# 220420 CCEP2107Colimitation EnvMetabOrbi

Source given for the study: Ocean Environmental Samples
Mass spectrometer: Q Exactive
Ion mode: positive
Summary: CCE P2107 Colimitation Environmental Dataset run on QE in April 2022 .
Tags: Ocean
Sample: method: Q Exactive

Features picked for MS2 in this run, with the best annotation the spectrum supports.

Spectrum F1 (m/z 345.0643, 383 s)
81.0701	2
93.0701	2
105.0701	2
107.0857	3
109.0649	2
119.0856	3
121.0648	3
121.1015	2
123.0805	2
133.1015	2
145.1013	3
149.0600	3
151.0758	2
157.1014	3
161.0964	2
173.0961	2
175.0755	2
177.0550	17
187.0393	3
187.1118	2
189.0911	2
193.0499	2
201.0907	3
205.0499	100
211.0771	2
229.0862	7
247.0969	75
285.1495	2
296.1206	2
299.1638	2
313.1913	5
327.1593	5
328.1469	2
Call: Likely formula C14H16O8S ([M+H]+, ion C14H17O8S+). (p = 0.93)

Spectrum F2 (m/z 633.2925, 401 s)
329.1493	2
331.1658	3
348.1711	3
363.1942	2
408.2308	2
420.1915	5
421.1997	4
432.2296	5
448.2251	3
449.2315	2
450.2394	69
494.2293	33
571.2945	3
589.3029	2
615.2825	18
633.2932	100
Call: Likely formula C34H40N4O8 ([M+H]+, ion C34H41N4O8+). Likely class: Tetrapyrroles and derivatives. (p = 0.98)

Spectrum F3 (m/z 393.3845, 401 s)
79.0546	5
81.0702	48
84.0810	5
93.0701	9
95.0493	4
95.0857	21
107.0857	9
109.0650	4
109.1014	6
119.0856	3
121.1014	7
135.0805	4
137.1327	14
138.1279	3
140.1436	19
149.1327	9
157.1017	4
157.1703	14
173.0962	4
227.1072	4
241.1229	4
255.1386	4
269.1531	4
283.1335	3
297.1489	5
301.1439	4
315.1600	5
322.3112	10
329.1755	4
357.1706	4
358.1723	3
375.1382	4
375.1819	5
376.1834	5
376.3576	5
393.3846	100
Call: Likely formula C25H48N2O ([M+H]+, ion C25H49N2O+). Likely class: Prenol lipids. (p = 0.83)

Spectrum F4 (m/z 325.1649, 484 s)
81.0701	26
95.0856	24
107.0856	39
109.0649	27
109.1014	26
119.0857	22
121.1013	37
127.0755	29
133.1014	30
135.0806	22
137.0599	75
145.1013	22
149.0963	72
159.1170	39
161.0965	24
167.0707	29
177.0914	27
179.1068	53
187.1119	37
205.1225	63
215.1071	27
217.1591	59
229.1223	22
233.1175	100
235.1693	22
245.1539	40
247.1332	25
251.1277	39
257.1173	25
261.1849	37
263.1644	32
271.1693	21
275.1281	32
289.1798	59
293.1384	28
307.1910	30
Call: Likely formula C17H24O6 ([M+H]+, ion C17H25O6+). (p = 0.79)

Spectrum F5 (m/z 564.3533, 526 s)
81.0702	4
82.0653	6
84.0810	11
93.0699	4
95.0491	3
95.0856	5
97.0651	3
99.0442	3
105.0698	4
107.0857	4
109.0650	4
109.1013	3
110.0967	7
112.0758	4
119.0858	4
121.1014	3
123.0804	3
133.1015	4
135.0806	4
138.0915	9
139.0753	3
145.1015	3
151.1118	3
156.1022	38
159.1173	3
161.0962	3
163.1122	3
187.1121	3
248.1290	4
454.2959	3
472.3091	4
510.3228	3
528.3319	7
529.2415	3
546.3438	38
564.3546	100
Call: Assigned ions: 546.3438 C31H48NO7+, 156.1022 C8H14NO2+, 138.0915 C8H12NO+, 84.0810 C5H10N+. The ion is C31H50NO8+. (p = 0.98)

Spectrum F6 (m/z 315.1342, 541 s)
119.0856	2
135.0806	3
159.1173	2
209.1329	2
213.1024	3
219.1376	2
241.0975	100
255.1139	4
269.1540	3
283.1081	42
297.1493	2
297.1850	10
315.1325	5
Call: Assigned ions: 283.1081 C16H15N2O3+, 255.1139 C15H15N2O2+, 241.0975 C14H13N2O2+. Likely formula C17H18N2O4 ([M+H]+, ion C17H19N2O4+). (p = 0.92)

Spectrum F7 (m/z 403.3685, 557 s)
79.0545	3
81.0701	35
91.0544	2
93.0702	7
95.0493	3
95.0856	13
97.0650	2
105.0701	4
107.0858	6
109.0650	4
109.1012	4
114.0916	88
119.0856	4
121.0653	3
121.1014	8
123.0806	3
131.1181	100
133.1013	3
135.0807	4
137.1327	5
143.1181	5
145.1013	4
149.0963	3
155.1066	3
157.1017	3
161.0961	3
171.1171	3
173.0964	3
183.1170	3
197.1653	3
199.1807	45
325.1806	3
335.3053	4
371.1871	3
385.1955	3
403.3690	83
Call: Fragments: 199.1807 C11H23N2O+, 131.1181 C6H15N2O+, 114.0916 C6H12NO+, 81.0701 C6H9+. Likely formula C26H46N2O ([M+H]+, ion C26H47N2O+). Likely class: Prenol lipids. (p = 0.98).
Candidates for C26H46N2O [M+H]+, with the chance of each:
0.16 CC(=O)NCCCCN(CC=C(C)C)CC=C(C)CCC=C(C)CCC=C(C)C (in silico)
0.84 not listed

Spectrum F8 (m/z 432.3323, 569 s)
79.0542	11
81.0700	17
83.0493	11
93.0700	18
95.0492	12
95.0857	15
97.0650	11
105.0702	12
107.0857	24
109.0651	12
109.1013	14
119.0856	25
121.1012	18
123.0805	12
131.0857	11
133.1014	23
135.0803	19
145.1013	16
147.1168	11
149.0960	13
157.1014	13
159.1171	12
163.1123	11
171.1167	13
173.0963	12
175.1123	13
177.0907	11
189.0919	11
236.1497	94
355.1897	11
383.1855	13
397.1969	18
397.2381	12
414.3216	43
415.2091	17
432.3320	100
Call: Ion formula probably C23H46NO6+. (p = 0.54)

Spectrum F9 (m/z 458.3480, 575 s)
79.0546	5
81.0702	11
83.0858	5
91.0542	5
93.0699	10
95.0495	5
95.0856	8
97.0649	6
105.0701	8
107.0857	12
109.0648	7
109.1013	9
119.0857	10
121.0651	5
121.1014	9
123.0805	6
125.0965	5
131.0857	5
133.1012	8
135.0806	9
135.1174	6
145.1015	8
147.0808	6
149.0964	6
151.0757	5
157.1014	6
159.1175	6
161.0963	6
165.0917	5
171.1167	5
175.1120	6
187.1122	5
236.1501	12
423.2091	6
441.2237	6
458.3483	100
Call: Level 3: LDGTS 15:1 | C25H47NO6 | [M+H]+. The chain is known only by its carbons and double bonds.

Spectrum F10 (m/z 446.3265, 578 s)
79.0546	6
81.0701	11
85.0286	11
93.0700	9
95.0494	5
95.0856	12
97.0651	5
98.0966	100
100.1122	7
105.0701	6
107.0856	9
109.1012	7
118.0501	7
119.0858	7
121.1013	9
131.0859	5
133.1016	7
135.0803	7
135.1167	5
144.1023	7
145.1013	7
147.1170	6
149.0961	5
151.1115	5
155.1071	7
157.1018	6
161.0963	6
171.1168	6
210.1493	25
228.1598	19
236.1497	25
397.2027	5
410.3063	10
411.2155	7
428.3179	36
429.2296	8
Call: The ion is C27H44NO4+. (p = 0.99)

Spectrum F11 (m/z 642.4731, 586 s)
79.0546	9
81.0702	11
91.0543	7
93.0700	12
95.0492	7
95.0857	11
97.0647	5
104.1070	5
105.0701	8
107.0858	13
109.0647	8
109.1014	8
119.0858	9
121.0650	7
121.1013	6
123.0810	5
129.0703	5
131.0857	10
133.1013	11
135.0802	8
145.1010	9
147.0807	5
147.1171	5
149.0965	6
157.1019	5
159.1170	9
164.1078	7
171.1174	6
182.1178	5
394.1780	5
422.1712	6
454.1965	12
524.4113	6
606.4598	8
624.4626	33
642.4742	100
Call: Fragment formulas: 624.4626 C39H62NO5+, 133.1013 C10H13+, 107.0858 C8H11+, 95.0857 C7H11+, 93.0700 C7H9+, 81.0702 C6H9+. The ion is C39H64NO6+. (p = 0.97)

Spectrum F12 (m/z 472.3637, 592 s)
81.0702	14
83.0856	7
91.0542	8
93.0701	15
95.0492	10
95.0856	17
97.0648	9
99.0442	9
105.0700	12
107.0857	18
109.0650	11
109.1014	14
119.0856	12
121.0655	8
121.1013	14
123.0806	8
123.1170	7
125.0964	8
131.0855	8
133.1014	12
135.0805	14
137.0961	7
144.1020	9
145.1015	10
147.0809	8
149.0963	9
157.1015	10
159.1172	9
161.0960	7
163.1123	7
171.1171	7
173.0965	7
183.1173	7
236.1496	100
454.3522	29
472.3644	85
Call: lyso-DGTS or lyso-DGTA betaine lipid; LDGTS 16:1; C26H49NO6; [M+H]+.

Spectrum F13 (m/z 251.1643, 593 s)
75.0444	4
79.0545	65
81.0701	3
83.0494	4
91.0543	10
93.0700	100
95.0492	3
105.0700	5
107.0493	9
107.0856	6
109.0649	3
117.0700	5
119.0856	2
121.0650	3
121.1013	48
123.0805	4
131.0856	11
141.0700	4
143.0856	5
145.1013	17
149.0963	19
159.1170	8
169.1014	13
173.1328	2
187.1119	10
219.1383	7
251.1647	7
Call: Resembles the [M+H-H2O]+ spectrum of Methyl dihydrojasmonate, cis-(+)- (CCCCCC1C(=O)CCC1CC(=O)OC, m/z 209.1536); the precursor differs by +C2H2O. Ion formula C15H23O3+. Treat the relationship as a lead only.

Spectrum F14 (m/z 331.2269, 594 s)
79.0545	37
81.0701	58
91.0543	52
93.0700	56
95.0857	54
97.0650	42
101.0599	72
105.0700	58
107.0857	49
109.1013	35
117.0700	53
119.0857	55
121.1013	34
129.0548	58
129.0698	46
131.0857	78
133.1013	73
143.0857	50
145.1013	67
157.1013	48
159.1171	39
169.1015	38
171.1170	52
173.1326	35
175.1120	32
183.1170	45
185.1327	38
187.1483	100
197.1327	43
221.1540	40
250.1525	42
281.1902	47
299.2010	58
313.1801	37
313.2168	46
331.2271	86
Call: Peaks explained: 187.1483 C14H19+, 133.1013 C10H13+, 131.0857 C10H11+. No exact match. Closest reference: FA 20:5;O ([M+H-H2O]+ 301.2162), shifted by +30.0106 (+CH2O). That gives C21H31O3+. The formula is firmer than the structure.

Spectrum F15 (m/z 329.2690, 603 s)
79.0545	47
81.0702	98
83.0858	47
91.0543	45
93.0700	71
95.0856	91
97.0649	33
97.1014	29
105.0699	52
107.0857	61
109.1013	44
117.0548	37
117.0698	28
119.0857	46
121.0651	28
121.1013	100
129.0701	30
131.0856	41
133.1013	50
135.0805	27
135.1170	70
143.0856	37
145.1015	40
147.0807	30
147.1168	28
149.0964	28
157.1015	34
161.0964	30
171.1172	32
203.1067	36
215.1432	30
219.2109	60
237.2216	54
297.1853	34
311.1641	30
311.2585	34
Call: Fragment formulas: 121.1013 C9H13+, 95.0856 C7H11+, 93.0700 C7H9+, 81.0702 C6H9+. The ion is C19H37O4+. (p = 0.98)

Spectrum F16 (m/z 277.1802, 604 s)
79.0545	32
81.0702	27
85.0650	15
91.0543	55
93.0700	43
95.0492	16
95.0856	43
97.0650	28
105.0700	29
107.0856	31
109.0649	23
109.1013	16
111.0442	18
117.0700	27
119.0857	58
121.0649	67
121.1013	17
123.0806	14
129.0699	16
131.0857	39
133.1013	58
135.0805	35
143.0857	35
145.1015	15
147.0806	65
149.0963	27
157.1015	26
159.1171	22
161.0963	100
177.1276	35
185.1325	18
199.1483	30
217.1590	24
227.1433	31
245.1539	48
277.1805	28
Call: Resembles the [M+H]+ spectrum of 11-Ketotestosterone (CC12CCC(=O)C=C1CCC1C2C(=O)CC2(C)C(O)CCC12, m/z 303.1955); the precursor differs by -C2H2. Ion C17H25O3+, neutral C17H24O3. Treat the relationship as a lead only.

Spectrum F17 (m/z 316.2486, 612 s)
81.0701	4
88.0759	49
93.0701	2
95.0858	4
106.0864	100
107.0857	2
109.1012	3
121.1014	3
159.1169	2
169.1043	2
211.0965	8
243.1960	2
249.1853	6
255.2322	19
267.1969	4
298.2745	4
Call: The ion is C17H34NO4+. (p = 1.00)

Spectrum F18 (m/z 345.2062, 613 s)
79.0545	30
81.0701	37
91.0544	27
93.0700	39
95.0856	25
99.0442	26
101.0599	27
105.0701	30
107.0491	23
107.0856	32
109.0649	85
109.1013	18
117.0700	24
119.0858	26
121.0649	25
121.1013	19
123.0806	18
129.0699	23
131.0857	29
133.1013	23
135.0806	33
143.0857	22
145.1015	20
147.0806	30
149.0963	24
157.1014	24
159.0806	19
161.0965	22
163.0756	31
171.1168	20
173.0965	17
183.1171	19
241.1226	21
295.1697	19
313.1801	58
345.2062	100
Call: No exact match. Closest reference: norethindrone, C#CC1(O)CCC2C3CC=C4CC(=O)CCC4C3CCC21C ([M+H]+ 299.2006), shifted by +46.0055 (+CH2O2). Likely C21H28O4, observed as [M+H]+. The scaffold is a hypothesis.
